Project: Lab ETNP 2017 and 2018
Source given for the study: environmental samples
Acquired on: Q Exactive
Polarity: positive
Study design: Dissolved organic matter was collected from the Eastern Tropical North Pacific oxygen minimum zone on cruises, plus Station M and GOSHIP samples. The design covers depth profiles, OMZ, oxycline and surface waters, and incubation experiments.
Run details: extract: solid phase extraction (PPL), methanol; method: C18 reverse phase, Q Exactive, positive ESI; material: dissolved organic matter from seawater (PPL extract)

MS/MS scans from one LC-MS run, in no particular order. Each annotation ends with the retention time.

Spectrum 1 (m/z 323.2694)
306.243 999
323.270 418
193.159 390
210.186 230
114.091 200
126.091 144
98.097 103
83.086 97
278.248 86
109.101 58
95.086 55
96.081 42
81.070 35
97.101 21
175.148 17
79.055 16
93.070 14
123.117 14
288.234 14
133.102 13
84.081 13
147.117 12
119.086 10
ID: Ion formula C19H35N2O2+; adduct and structure open. Elutes at 9.4 min.
Assigned peaks: m/z 83.086 C6H11+ | m/z 95.086 C7H11+ | m/z 96.081 C6H10N+ | m/z 98.097 C6H12N+ | m/z 109.101 C8H13+ | m/z 114.091 C6H12NO+ | m/z 126.091 C7H12NO+ (loss of C12H23NO) | m/z 193.159 C13H21O+ (loss of C6H14N2O) | m/z 210.186 C13H24NO+ (loss of C6H11NO) | m/z 278.248 C18H32NO+ (loss of CH3NO) | m/z 306.243 C19H32NO2+ (loss of NH3) | m/z 323.270 precursor

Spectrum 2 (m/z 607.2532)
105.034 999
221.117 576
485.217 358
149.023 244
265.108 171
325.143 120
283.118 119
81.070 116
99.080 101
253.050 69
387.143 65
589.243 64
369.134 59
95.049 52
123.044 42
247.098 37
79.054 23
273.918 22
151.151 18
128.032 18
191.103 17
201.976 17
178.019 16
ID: Level 4: C34H38O10 | [M+H]+. Elutes at 10.5 min.
Assigned peaks: m/z 81.070 C6H9+ | m/z 95.049 C6H7O+ | m/z 99.080 C6H11O+ | m/z 105.034 C7H5O+ | m/z 123.044 C7H7O2+ | m/z 149.023 C8H5O3+ | m/z 221.117 C13H17O3+ | m/z 253.050 C15H9O4+ | m/z 265.108 C14H17O5+ | m/z 283.118 C14H19O6+ | m/z 325.143 C20H21O4+ | m/z 369.134 C21H21O6+ | m/z 485.217 C27H33O8+ (loss of C7H6O2) | m/z 589.243 C34H37O9+ (loss of H2O)

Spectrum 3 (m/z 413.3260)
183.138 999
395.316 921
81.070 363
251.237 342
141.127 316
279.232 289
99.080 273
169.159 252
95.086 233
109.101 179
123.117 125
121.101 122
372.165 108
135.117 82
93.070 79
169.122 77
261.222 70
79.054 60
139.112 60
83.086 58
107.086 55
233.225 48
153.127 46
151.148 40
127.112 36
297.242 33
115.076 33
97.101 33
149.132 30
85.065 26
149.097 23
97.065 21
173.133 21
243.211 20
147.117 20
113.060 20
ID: Likely formula C24H44O5 ([M+H]+, ion C24H45O5+). Elutes at 10.8 min.
Assigned peaks: m/z 79.054 C6H7+ | m/z 81.070 C6H9+ | m/z 83.086 C6H11+ | m/z 93.070 C7H9+ | m/z 95.086 C7H11+ | m/z 99.080 C6H11O+ | m/z 107.086 C8H11+ | m/z 109.101 C8H13+ | m/z 121.101 C9H13+ | m/z 123.117 C9H15+ | m/z 135.117 C10H15+ | m/z 139.112 C9H15O+ | m/z 141.127 C9H17O+ | m/z 151.148 C11H19+ | m/z 153.127 C10H17O+ | m/z 169.122 C10H17O2+ | m/z 169.159 C11H21O+ | m/z 183.138 C11H19O2+ | m/z 251.237 C17H31O+ (loss of C7H14O4) | m/z 279.232 C18H31O2+ (loss of C6H14O3) | m/z 395.316 C24H43O4+ (loss of H2O)

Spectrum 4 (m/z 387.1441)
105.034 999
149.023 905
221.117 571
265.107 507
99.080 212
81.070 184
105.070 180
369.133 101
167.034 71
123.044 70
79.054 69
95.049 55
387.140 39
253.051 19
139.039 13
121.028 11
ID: Likely formula C21H22O7 ([M+H]+, ion C21H23O7+). Class: Benzene and substituted derivatives. Elutes at 9.0 min.
Assigned peaks: m/z 79.054 C6H7+ | m/z 81.070 C6H9+ | m/z 95.049 C6H7O+ | m/z 99.080 C6H11O+ | m/z 105.034 C7H5O+ | m/z 105.070 C8H9+ | m/z 123.044 C7H7O2+ | m/z 149.023 C8H5O3+ | m/z 167.034 C8H7O4+ | m/z 221.117 C13H17O3+ (loss of C8H6O4) | m/z 265.107 C14H17O5+ (loss of C7H6O2) | m/z 369.133 C21H21O6+ (loss of H2O) | m/z 387.140 precursor

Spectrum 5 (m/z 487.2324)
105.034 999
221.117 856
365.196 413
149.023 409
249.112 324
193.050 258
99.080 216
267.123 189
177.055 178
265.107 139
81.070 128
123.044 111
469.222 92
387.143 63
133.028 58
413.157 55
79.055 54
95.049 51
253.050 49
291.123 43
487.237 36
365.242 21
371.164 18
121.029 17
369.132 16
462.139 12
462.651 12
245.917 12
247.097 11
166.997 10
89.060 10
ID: Tentative composition C27H35O8+. Elutes at 10.6 min.
Assigned peaks: m/z 79.055 C6H7+ | m/z 81.070 C6H9+ | m/z 95.049 C6H7O+ | m/z 99.080 C6H11O+ | m/z 105.034 C7H5O+ | m/z 123.044 C7H7O2+ | m/z 133.028 C8H5O2+ | m/z 149.023 C8H5O3+ | m/z 177.055 C10H9O3+ | m/z 193.050 C10H9O4+ | m/z 221.117 C13H17O3+ | m/z 249.112 C14H17O4+ | m/z 253.050 C15H9O4+ | m/z 265.107 C14H17O5+ | m/z 267.123 C14H19O5+ | m/z 291.123 C16H19O5+ (loss of C11H16O3) | m/z 365.196 C20H29O6+ (loss of C7H6O2) | m/z 469.222 C27H33O7+ (loss of H2O) | m/z 487.237 precursor

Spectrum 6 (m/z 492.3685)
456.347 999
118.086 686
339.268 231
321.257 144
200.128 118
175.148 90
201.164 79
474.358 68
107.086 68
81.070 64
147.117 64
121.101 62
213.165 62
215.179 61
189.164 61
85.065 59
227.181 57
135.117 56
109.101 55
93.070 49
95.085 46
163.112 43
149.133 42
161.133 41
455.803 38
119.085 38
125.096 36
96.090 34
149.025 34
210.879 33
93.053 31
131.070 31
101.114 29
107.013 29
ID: Val-UDCA, C29H49NO5, [M+H]+, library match (level 2). SMILES CC(C)C(NC(=O)CCC(C)C1CCC2C3C(O)CC4CC(O)CCC4(C)C3CCC12C)C(=O)O The isomer Val-DCA (CC(C)C(NC(=O)CCC(C)C1CCC2C3CCC4CC(O)CCC4(C)C3CC(O)C12C)C(=O)O) fits about as well. Elutes at 9.7 min.
Assigned peaks: m/z 81.070 C6H9+ | m/z 85.065 C5H9O+ | m/z 93.070 C7H9+ | m/z 95.085 C7H11+ | m/z 107.086 C8H11+ | m/z 109.101 C8H13+ | m/z 118.086 C5H12NO2+ | m/z 119.085 C9H11+ | m/z 121.101 C9H13+ | m/z 135.117 C10H15+ | m/z 147.117 C11H15+ | m/z 149.133 C11H17+ | m/z 161.133 C12H17+ | m/z 163.112 C11H15O+ | m/z 175.148 C13H19+ | m/z 189.164 C14H21+ | m/z 200.128 C10H18NO3+ | m/z 201.164 C15H21+ | m/z 213.165 C16H21+ | m/z 215.179 C16H23+ | m/z 456.347 C29H46NO3+ (loss of 2 H2O) | m/z 474.358 C29H48NO4+ (loss of H2O)

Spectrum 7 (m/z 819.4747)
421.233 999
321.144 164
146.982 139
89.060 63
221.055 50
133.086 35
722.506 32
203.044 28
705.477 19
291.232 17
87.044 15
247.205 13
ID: Ion formula C36H78NaO14P2+; adduct and structure open. Class: Organic phosphoric acids and derivatives. Elutes at 10.5 min.
Assigned peaks: m/z 89.060 C4H9O2+ | m/z 221.055 C6H15NaO5P+ | m/z 321.144 C12H27NaO6P+ | m/z 421.233 C18H39NaO7P+

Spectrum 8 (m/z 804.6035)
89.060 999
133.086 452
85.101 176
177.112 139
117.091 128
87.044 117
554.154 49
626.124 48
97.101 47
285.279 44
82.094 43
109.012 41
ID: Likely formula C40H82O14 ([M+NH4]+, ion C40H86NO14+). Class: Organooxygen compounds. Elutes at 11.3 min.
Assigned peaks: m/z 85.101 C6H13+ | m/z 87.044 C4H7O2+ | m/z 89.060 C4H9O2+ | m/z 97.101 C7H13+ | m/z 109.012 C2H5O5+ | m/z 117.091 C6H13O2+ | m/z 133.086 C6H13O3+ | m/z 177.112 C8H17O4+ | m/z 285.279 C18H37O2+
Chance of each structure for C40H82O14 [M+NH4]+: CCCCCCCCCCCCCCOCCOCCOCCOCCOCCOCCOCCOCCOCCOCCOCCOCCOCCO: 49% | not listed: 51%

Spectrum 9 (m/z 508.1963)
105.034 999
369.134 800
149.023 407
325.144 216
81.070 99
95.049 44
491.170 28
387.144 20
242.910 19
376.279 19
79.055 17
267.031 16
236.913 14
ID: Ion formula C28H30NO8+; adduct and structure open. Elutes at 10.4 min.
Assigned peaks: m/z 81.070 C6H9+ | m/z 95.049 C6H7O+ | m/z 105.034 C7H5O+ | m/z 149.023 C8H5O3+ | m/z 325.144 C20H21O4+ (loss of C8H9NO4) | m/z 369.134 C21H21O6+ (loss of C7H9NO2)

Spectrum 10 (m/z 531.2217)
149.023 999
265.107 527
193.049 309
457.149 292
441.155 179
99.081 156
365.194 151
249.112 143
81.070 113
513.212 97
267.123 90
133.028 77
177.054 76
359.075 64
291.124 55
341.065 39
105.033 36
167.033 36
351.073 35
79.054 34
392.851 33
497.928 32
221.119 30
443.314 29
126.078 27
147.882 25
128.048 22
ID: Tentative composition C28H35O10+. Elutes at 10.0 min.
Assigned peaks: m/z 81.070 C6H9+ | m/z 99.081 C6H11O+ | m/z 133.028 C8H5O2+ | m/z 149.023 C8H5O3+ | m/z 177.054 C10H9O3+ | m/z 193.049 C10H9O4+ | m/z 249.112 C14H17O4+ | m/z 265.107 C14H17O5+ | m/z 267.123 C14H19O5+ | m/z 291.124 C16H19O5+ | m/z 359.075 C18H15O8+ (loss of C10H20O2) | m/z 441.155 C24H25O8+ (loss of C4H10O2) | m/z 457.149 C24H25O9+ (loss of C4H10O) | m/z 513.212 C28H33O9+ (loss of H2O)

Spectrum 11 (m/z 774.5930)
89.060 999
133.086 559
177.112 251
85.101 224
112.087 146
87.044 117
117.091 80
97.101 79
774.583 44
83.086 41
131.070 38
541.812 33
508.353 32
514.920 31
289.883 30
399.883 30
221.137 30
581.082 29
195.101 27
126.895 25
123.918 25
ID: Likely formula C39H80O13 ([M+NH4]+, ion C39H84NO13+). Class: Organooxygen compounds. Elutes at 11.5 min.
Assigned peaks: m/z 83.086 C6H11+ | m/z 85.101 C6H13+ | m/z 87.044 C4H7O2+ | m/z 89.060 C4H9O2+ | m/z 97.101 C7H13+ | m/z 117.091 C6H13O2+ | m/z 133.086 C6H13O3+ | m/z 177.112 C8H17O4+
Chance of each structure for C39H80O13 [M+NH4]+: CCCCCCCCCCCCCCCOCCOCCOCCOCCOCCOCCOCCOCCOCCOCCOCCOCCO: 49% | not listed: 51%

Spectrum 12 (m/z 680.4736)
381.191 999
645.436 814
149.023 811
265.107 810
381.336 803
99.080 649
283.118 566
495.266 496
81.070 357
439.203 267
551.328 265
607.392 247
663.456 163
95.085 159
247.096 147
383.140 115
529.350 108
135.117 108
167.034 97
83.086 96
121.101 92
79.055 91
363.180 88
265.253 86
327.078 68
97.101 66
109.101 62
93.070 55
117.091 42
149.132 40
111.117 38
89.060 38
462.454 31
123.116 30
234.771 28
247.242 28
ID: Likely formula C38H62O9 ([M+NH4]+, ion C38H66NO9+). Elutes at 11.8 min.
Assigned peaks: m/z 79.055 C6H7+ | m/z 81.070 C6H9+ | m/z 83.086 C6H11+ | m/z 93.070 C7H9+ | m/z 95.085 C7H11+ | m/z 97.101 C7H13+ | m/z 99.080 C6H11O+ | m/z 109.101 C8H13+ | m/z 117.091 C6H13O2+ | m/z 121.101 C9H13+ | m/z 135.117 C10H15+ | m/z 149.023 C8H5O3+ | m/z 167.034 C8H7O4+ | m/z 247.096 C14H15O4+ | m/z 265.107 C14H17O5+ | m/z 265.253 C18H33O+ | m/z 283.118 C14H19O6+ | m/z 363.180 C20H27O6+ | m/z 381.191 C20H29O7+ | m/z 381.336 C24H45O3+ | m/z 645.436 C38H61O8+ (loss of H2O + NH3)
